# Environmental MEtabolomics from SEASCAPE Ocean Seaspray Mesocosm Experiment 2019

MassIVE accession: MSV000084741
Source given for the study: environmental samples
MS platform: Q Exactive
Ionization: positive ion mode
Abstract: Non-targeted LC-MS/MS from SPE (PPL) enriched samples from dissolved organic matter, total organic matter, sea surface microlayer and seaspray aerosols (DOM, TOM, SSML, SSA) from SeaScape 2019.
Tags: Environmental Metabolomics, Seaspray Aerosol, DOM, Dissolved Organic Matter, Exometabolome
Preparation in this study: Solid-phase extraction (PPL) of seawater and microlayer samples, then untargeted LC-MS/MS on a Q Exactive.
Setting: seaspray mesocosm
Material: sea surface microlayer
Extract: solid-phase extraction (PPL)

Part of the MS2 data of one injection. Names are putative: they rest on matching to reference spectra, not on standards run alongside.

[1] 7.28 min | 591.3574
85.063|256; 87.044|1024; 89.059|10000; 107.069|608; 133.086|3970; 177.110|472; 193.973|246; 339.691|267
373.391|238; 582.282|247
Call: C26H54O14, seen as [M+H]+; assigned to HO-PEG13-OH, OCCOCCOCCOCCOCCOCCOCCOCCOCCOCCOCCOCCOCCO. Likely class: Organooxygen compounds.
Peak formulas, by exact mass: 133.086 C6H13O3+ (piece *CCOCCOCCO); 107.069 C4H11O3+ (piece *OCCOCCO); 89.059 C4H9O2+ (piece *CCOCCO); 87.044 C4H7O2+
Ranked candidates for C26H54O14 [M+H]+: HO-PEG13-OH, OCCOCCOCCOCCOCCOCCOCCOCCOCCOCCOCCOCCOCCO, p=95%; none of these, p=5%

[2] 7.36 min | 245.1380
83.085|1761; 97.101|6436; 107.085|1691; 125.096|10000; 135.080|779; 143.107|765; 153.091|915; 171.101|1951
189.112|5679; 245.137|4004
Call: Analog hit: Diethyl 2-methyl-3-oxosuccinate | CCOC(=O)C(=O)C(C)C(=O)OCC | [M+H]+ | delta +42.0470 | +C3H6. 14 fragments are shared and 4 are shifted. Likely C12H20O5, observed as [M+H]+. The formula is firmer than the structure.
Peak formulas, by exact mass: 245.137 precursor; 189.112 C9H17O4+; 171.101 C9H15O3+; 153.091 C9H13O2+; 135.080 C9H11O+; 125.096 C8H13O+; 107.085 C8H11+; 97.101 C7H13+; 83.085 C6H11+

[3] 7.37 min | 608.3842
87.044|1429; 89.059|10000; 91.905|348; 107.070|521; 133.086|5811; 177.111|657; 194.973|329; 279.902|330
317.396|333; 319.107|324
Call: C26H54O14, seen as [M+NH4]+; assigned to HO-PEG13-OH, OCCOCCOCCOCCOCCOCCOCCOCCOCCOCCOCCOCCOCCO. Likely class: Organooxygen compounds.
Peak formulas, by exact mass: 177.111 C8H17O4+ (piece *CCOCCOCCOCCO); 133.086 C6H13O3+ (piece *CCOCCOCCO); 107.070 C4H11O3+ (piece *OCCOCCO); 89.059 C4H9O2+ (piece *CCOCCO); 87.044 C4H7O2+
Ranked candidates for C26H54O14 [M+NH4]+: HO-PEG13-OH, OCCOCCOCCOCCOCCOCCOCCOCCOCCOCCOCCOCCOCCO, p=95%; none of these, p=5%

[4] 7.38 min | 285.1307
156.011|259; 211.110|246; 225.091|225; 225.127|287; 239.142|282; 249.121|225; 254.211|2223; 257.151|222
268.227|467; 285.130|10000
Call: Unknown.

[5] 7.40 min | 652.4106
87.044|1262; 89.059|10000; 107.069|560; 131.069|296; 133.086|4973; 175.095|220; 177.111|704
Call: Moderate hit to HO-PEG14-OH, OCCOCCOCCOCCOCCOCCOCCOCCOCCOCCOCCOCCOCCOCCO; C28H58O15 as [M+NH4]+. The formula is firmer than the structure.
Peak formulas, by exact mass: 177.111 C8H17O4+; 175.095 C8H15O4+; 133.086 C6H13O3+; 131.069 C6H11O3+; 89.059 C4H9O2+; 87.044 C4H7O2+
